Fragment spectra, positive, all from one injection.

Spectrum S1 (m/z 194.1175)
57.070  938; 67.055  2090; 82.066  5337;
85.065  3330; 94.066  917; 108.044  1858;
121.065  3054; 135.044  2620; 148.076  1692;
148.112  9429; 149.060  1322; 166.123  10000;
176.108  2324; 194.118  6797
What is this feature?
The ion is C11H16NO2+. Estimated probability 0.99. RT 4.7 min.
Peak formulas, by exact mass: 194.118: C11H16NO2+ precursor | 176.108: C11H14NO+ loss of H2O | 166.123: C10H16NO+ loss of CO | 149.060: C9H9O2+ loss of C2H7N | 148.112: C10H14N+ loss of CH2O2 | 148.076: C9H10NO+ loss of C2H6O | 135.044: C8H7O2+ loss of C3H9N | 121.065: C8H9O+ loss of C3H7NO | 108.044: C6H6NO+ loss of C5H10O | 94.066: C6H8N+ | 85.065: C5H9O+ | 82.066: C5H8N+ | 67.055: C5H7+ | 57.070: C4H9+

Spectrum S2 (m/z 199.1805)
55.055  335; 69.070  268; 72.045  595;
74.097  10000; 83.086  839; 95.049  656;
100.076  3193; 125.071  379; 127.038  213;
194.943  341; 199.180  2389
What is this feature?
C11H23N2O+; most likely C11H22N2O as [M+H]+. No structure assigned. Estimated probability 0.95. RT 4.8 min.
Candidates for C11H22N2O [M+H]+, with the chance of each: 3-cyclohexyl-1,1-diethylurea, CCN(CC)C(=O)NC1CCCCC1 (0.20) | none of these (0.80)
Peak formulas, by exact mass: 199.180: C11H23N2O+ precursor | 100.076: C5H10NO+ loss of C6H13N | 95.049: C6H7O+ | 83.086: C6H11+ | 74.097: C4H12N+ | 72.045: C3H6NO+

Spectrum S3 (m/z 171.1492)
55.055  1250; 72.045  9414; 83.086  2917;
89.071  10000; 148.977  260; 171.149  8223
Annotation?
C9H19N2O+; most likely C9H18N2O as [M+H]+. No structure assigned. Estimated probability 0.90. RT 4.8 min.
Candidates for C9H18N2O [M+H]+, with the chance of each: 3-Cyclohexyl-1,1-dimethylurea, CN(C)C(=O)NC1CCCCC1 (0.28) | none of these (0.72)
Peak formulas, by exact mass: 171.149: C9H19N2O+ precursor | 89.071: C3H9N2O+ loss of C6H10 | 83.086: C6H11+ loss of C3H8N2O | 72.045: C3H6NO+ loss of C6H13N | 55.055: C4H7+

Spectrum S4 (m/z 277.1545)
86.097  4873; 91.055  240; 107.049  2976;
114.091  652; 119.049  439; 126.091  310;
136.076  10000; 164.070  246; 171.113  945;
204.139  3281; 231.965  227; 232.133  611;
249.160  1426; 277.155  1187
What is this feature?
C15H20N2O3, seen as [M+H]+. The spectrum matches Cyclo(Tyr-Leu), C1(=O)NC(Cc2ccc(O)cc2)C(=O)NC1CC(C)C (MSI level 2). Regioisomers cannot be ruled out by MS2. (Organic acids and derivatives / Carboxylic acids and derivatives). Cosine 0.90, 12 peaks. RT 4.8 min.
Peak formulas, by exact mass: 277.155: C15H21N2O3+ precursor | 249.160: C14H21N2O2+ loss of CO | 232.133: C14H18NO2+ loss of CH3NO | 204.139: C13H18NO+ loss of C2H3NO2 | 171.113: C8H15N2O2+ | 164.070: C9H10NO2+ | 136.076: C8H10NO+ | 126.091: C7H12NO+ | 119.049: C8H7O+ | 114.091: C6H12NO+ | 107.049: C7H7O+ | 91.055: C7H7+ | 86.097: C5H12N+

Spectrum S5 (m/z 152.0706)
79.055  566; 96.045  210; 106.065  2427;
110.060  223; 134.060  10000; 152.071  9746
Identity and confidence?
C8H10NO2+; most likely C8H9NO2 as [M+H]+. No structure assigned. Estimated probability 0.81. RT 4.9 min.
Peak formulas, by exact mass: 152.071: C8H10NO2+ precursor | 134.060: C8H8NO+ loss of H2O | 106.065: C7H8N+ loss of CH2O2 | 79.055: C6H7+ loss of C2H3NO2

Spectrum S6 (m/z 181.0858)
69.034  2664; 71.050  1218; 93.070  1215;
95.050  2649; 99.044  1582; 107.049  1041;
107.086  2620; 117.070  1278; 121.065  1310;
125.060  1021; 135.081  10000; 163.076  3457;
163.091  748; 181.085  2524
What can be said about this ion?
The ion is C10H13O3+. Estimated probability 1.00. RT 4.9 min.
Peak formulas, by exact mass: 181.085: C10H13O3+ precursor | 163.076: C10H11O2+ loss of H2O | 135.081: C9H11O+ loss of CH2O2 | 125.060: C7H9O2+ loss of C3H4O | 121.065: C8H9O+ loss of C2H4O2 | 117.070: C9H9+ loss of CH2O2 + H2O | 107.086: C8H11+ loss of C2H2O3 | 107.049: C7H7O+ loss of C3H6O2 | 99.044: C5H7O2+ loss of C5H6O | 95.050: C6H7O+ loss of C4H6O2 | 93.070: C7H9+ loss of C3H4O3 | 71.050: C4H7O+ | 69.034: C4H5O+

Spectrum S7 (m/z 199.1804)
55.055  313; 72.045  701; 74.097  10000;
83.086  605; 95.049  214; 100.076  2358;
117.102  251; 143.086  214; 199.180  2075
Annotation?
C11H23N2O+; most likely C11H22N2O as [M+H]+. No structure assigned. Class: Organic carbonic acids and derivatives. Estimated probability 0.96. RT 4.9 min.
Candidates for C11H22N2O [M+H]+, with the chance of each: 3-cyclohexyl-1,1-diethylurea, CCN(CC)C(=O)NC1CCCCC1 (0.20) | none of these (0.80)
Peak formulas, by exact mass: 199.180: C11H23N2O+ precursor | 100.076: C5H10NO+ loss of C6H13N | 83.086: C6H11+ | 74.097: C4H12N+ | 72.045: C3H6NO+

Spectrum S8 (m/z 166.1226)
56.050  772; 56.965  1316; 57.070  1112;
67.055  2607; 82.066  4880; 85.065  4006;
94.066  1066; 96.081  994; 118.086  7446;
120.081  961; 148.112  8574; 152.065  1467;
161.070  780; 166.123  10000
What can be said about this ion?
The ion is C10H16NO+. Estimated probability 0.99. RT 4.9 min.
Peak formulas, by exact mass: 166.123: C10H16NO+ precursor | 148.112: C10H14N+ loss of H2O | 120.081: C8H10N+ loss of C2H6O | 96.081: C6H10N+ loss of C4H6O | 94.066: C6H8N+ loss of C4H8O | 85.065: C5H9O+ loss of C5H7N | 82.066: C5H8N+ loss of C5H8O | 67.055: C5H7+ loss of C5H9NO | 57.070: C4H9+ | 56.050: C3H6N+

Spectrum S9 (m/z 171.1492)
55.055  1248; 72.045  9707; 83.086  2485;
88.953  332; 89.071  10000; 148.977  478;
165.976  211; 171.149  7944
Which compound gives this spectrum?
C9H19N2O+; most likely C9H18N2O as [M+H]+. No structure assigned. Estimated probability 0.90. RT 4.9 min.
Candidates for C9H18N2O [M+H]+, with the chance of each: 3-Cyclohexyl-1,1-dimethylurea, CN(C)C(=O)NC1CCCCC1 (0.28) | none of these (0.72)
Peak formulas, by exact mass: 171.149: C9H19N2O+ precursor | 89.071: C3H9N2O+ loss of C6H10 | 83.086: C6H11+ loss of C3H8N2O | 72.045: C3H6NO+ loss of C6H13N | 55.055: C4H7+

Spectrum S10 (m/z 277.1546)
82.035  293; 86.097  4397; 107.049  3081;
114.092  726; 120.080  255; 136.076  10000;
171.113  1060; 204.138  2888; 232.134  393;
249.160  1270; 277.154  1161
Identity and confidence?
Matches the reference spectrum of Cyclo(Tyr-Leu). Formula C15H20N2O3, ion [M+H]+, structure CC(C)CC1NC(=O)C(Cc2ccc(O)cc2)NC1=O. No standard was run, so an isomer is possible. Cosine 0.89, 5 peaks. RT 4.9 min.
Peak formulas, by exact mass: 277.154: C15H21N2O3+ precursor | 204.138: C13H18NO+ loss of C2H3NO2 | 171.113: C8H15N2O2+ | 136.076: C8H10NO+ | 107.049: C7H7O+ | 86.097: C5H12N+

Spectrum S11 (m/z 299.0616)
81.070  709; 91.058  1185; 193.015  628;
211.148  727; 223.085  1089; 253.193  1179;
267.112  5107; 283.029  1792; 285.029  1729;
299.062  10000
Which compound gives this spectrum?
Unassigned. RT 4.9 min.

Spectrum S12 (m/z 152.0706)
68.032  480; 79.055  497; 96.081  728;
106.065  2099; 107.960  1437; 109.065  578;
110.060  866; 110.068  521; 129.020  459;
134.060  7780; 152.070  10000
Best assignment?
C8H10NO2+; most likely C8H9NO2 as [M+H]+. No structure assigned. Estimated probability 0.78. RT 4.9 min.
Peak formulas, by exact mass: 152.070: C8H10NO2+ precursor | 134.060: C8H8NO+ loss of H2O | 110.060: C6H8NO+ loss of C2H2O | 109.065: C7H9O+ loss of HNCO | 106.065: C7H8N+ loss of CH2O2 | 96.081: C6H10N+ loss of C2O2 | 79.055: C6H7+ loss of C2H3NO2

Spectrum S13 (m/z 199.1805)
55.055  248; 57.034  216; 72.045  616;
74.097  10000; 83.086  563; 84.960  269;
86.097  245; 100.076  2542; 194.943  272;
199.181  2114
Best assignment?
C11H23N2O+; most likely C11H22N2O as [M+H]+. No structure assigned. Class: Organic carbonic acids and derivatives. Estimated probability 0.95. RT 5.0 min.
Candidates for C11H22N2O [M+H]+, with the chance of each: 3-cyclohexyl-1,1-diethylurea, CCN(CC)C(=O)NC1CCCCC1 (0.20) | none of these (0.80)
Peak formulas, by exact mass: 199.181: C11H23N2O+ precursor | 100.076: C5H10NO+ loss of C6H13N | 83.086: C6H11+ | 74.097: C4H12N+ | 72.045: C3H6NO+

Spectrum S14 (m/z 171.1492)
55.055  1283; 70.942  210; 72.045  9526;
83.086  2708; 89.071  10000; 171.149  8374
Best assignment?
C9H19N2O+; most likely C9H18N2O as [M+H]+. No structure assigned. Estimated probability 0.91. RT 5.0 min.
Candidates for C9H18N2O [M+H]+, with the chance of each: 3-Cyclohexyl-1,1-dimethylurea, CN(C)C(=O)NC1CCCCC1 (0.28) | none of these (0.72)
Peak formulas, by exact mass: 171.149: C9H19N2O+ precursor | 89.071: C3H9N2O+ loss of C6H10 | 83.086: C6H11+ loss of C3H8N2O | 72.045: C3H6NO+ loss of C6H13N | 55.055: C4H7+

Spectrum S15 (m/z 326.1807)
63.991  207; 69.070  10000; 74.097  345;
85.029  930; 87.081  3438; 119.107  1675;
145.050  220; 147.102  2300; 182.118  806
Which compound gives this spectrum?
C13H28NO8+; most likely C13H24O8 as [M+NH4]+. No structure assigned. Estimated probability 0.73. RT 5.0 min.
Peak formulas, by exact mass: 182.118: C10H16NO2+ | 147.102: C7H15O3+ | 119.107: C6H15O2+ | 87.081: C5H11O+ | 85.029: C4H5O2+ | 69.070: C5H9+

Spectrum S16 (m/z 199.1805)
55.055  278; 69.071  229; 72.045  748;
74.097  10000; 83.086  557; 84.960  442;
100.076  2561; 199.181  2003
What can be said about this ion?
C11H23N2O+; most likely C11H22N2O as [M+H]+. No structure assigned. Class: Organic carbonic acids and derivatives. Estimated probability 0.96. RT 5.1 min.
Candidates for C11H22N2O [M+H]+, with the chance of each: 3-cyclohexyl-1,1-diethylurea, CCN(CC)C(=O)NC1CCCCC1 (0.20) | none of these (0.80)
Peak formulas, by exact mass: 199.181: C11H23N2O+ precursor | 100.076: C5H10NO+ loss of C6H13N | 83.086: C6H11+ | 74.097: C4H12N+ | 72.045: C3H6NO+

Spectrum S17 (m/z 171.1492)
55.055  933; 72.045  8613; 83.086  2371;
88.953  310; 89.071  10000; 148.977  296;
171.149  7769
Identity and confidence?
C9H19N2O+; most likely C9H18N2O as [M+H]+. No structure assigned. Estimated probability 0.90. RT 5.1 min.
Candidates for C9H18N2O [M+H]+, with the chance of each: 3-Cyclohexyl-1,1-dimethylurea, CN(C)C(=O)NC1CCCCC1 (0.28) | none of these (0.72)
Peak formulas, by exact mass: 171.149: C9H19N2O+ precursor | 89.071: C3H9N2O+ loss of C6H10 | 83.086: C6H11+ loss of C3H8N2O | 72.045: C3H6NO+ loss of C6H13N | 55.055: C4H7+

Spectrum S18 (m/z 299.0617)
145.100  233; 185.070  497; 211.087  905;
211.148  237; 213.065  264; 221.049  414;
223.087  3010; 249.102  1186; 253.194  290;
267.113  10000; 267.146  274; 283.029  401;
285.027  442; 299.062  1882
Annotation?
Not annotated. RT 5.1 min.

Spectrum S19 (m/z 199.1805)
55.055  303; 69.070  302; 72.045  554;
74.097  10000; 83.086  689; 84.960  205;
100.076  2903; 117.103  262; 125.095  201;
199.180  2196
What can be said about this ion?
C11H23N2O+; most likely C11H22N2O as [M+H]+. No structure assigned. Class: Organic carbonic acids and derivatives. Estimated probability 0.96. RT 5.2 min.
Candidates for C11H22N2O [M+H]+, with the chance of each: 3-cyclohexyl-1,1-diethylurea, CCN(CC)C(=O)NC1CCCCC1 (0.20) | none of these (0.80)
Peak formulas, by exact mass: 199.180: C11H23N2O+ precursor | 100.076: C5H10NO+ loss of C6H13N | 83.086: C6H11+ | 74.097: C4H12N+ | 72.045: C3H6NO+

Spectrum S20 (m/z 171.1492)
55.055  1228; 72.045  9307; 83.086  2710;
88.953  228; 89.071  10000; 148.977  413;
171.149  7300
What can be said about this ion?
C9H19N2O+; most likely C9H18N2O as [M+H]+. No structure assigned. Estimated probability 0.91. RT 5.2 min.
Candidates for C9H18N2O [M+H]+, with the chance of each: 3-Cyclohexyl-1,1-dimethylurea, CN(C)C(=O)NC1CCCCC1 (0.28) | none of these (0.72)
Peak formulas, by exact mass: 171.149: C9H19N2O+ precursor | 89.071: C3H9N2O+ loss of C6H10 | 83.086: C6H11+ loss of C3H8N2O | 72.045: C3H6NO+ loss of C6H13N | 55.055: C4H7+

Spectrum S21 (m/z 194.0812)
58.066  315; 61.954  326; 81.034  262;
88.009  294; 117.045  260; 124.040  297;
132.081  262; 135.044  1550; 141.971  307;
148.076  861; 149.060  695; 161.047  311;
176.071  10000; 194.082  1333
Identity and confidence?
C10H12NO3+; most likely C10H11NO3 as [M+H]+. No structure assigned. Estimated probability 0.87. RT 5.2 min.
Peak formulas, by exact mass: 194.082: C10H12NO3+ precursor | 176.071: C10H10NO2+ loss of H2O | 149.060: C9H9O2+ loss of CH3NO | 148.076: C9H10NO+ loss of CH2O2 | 135.044: C8H7O2+ loss of C2H5NO

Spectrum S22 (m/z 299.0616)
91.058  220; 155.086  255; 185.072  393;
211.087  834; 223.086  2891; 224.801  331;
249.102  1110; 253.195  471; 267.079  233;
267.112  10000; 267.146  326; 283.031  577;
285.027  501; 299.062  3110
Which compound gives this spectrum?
Not annotated. RT 5.2 min.

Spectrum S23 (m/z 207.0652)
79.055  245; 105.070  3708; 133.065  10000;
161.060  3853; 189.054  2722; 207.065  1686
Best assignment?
The ion is C11H11O4+. Estimated probability 1.00. RT 5.2 min.
Peak formulas, by exact mass: 207.065: C11H11O4+ precursor | 189.054: C11H9O3+ loss of H2O | 161.060: C10H9O2+ loss of CH2O2 | 133.065: C9H9O+ loss of C2H2O3 | 105.070: C8H9+

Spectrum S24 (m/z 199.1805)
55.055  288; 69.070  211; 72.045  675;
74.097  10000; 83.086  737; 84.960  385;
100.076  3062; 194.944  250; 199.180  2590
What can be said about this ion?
C11H23N2O+; most likely C11H22N2O as [M+H]+. No structure assigned. Class: Organic carbonic acids and derivatives. Estimated probability 0.96. RT 5.2 min.
Candidates for C11H22N2O [M+H]+, with the chance of each: 3-cyclohexyl-1,1-diethylurea, CCN(CC)C(=O)NC1CCCCC1 (0.20) | none of these (0.80)
Peak formulas, by exact mass: 199.180: C11H23N2O+ precursor | 100.076: C5H10NO+ loss of C6H13N | 83.086: C6H11+ | 74.097: C4H12N+ | 72.045: C3H6NO+

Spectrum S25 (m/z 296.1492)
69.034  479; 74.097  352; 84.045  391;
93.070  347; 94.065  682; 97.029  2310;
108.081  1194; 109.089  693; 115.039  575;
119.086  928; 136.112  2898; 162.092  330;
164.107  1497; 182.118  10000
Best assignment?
The ion is C15H22NO5+. Estimated probability 0.99. RT 5.3 min.
Peak formulas, by exact mass: 182.118: C10H16NO2+ | 164.107: C10H14NO+ | 136.112: C9H14N+ | 119.086: C9H11+ | 115.039: C5H7O3+ | 108.081: C7H10N+ | 97.029: C5H5O2+ | 94.065: C6H8N+ | 69.034: C4H5O+

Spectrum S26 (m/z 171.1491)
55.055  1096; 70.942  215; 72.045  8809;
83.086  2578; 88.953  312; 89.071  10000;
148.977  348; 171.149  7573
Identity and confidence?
C9H19N2O+; most likely C9H18N2O as [M+H]+. No structure assigned. Estimated probability 0.90. RT 5.3 min.
Candidates for C9H18N2O [M+H]+, with the chance of each: 3-Cyclohexyl-1,1-dimethylurea, CN(C)C(=O)NC1CCCCC1 (0.28) | none of these (0.72)
Peak formulas, by exact mass: 171.149: C9H19N2O+ precursor | 89.071: C3H9N2O+ loss of C6H10 | 83.086: C6H11+ loss of C3H8N2O | 72.045: C3H6NO+ loss of C6H13N | 55.055: C4H7+

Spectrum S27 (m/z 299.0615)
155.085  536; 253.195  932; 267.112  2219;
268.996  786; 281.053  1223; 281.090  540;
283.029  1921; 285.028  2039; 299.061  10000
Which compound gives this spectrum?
Not annotated. RT 5.3 min.

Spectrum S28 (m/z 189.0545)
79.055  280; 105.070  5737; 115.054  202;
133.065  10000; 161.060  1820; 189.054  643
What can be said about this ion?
The ion is C11H9O3+. Estimated probability 1.00. RT 5.3 min.
Peak formulas, by exact mass: 189.054: C11H9O3+ precursor | 161.060: C10H9O2+ loss of CO | 133.065: C9H9O+ loss of C2O2 | 105.070: C8H9+ loss of C3O3

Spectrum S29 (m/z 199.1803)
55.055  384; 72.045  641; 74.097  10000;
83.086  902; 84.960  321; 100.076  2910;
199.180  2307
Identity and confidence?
C11H23N2O+; most likely C11H22N2O as [M+H]+. No structure assigned. Class: Organic carbonic acids and derivatives. Estimated probability 0.96. RT 5.3 min.
Candidates for C11H22N2O [M+H]+, with the chance of each: 3-cyclohexyl-1,1-diethylurea, CCN(CC)C(=O)NC1CCCCC1 (0.20) | none of these (0.80)
Peak formulas, by exact mass: 199.180: C11H23N2O+ precursor | 100.076: C5H10NO+ loss of C6H13N | 83.086: C6H11+ | 74.097: C4H12N+ | 72.045: C3H6NO+

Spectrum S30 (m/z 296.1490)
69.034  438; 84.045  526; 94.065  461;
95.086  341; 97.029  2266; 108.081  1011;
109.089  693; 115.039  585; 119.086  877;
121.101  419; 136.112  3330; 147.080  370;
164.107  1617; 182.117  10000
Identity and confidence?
The ion is C15H22NO5+. Estimated probability 0.99. RT 5.3 min.
Peak formulas, by exact mass: 182.117: C10H16NO2+ | 164.107: C10H14NO+ | 136.112: C9H14N+ | 121.101: C9H13+ | 119.086: C9H11+ | 115.039: C5H7O3+ | 108.081: C7H10N+ | 97.029: C5H5O2+ | 94.065: C6H8N+ | 84.045: C4H6NO+ | 69.034: C4H5O+

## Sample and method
Organism: Bacillus subtilis and Botrytis cinerea
Acquired on: Q Exactive HF
Method: native metabolomics, Q Exactive HF
Treatment: co-culture
Title: 20220712- Native metabolomics
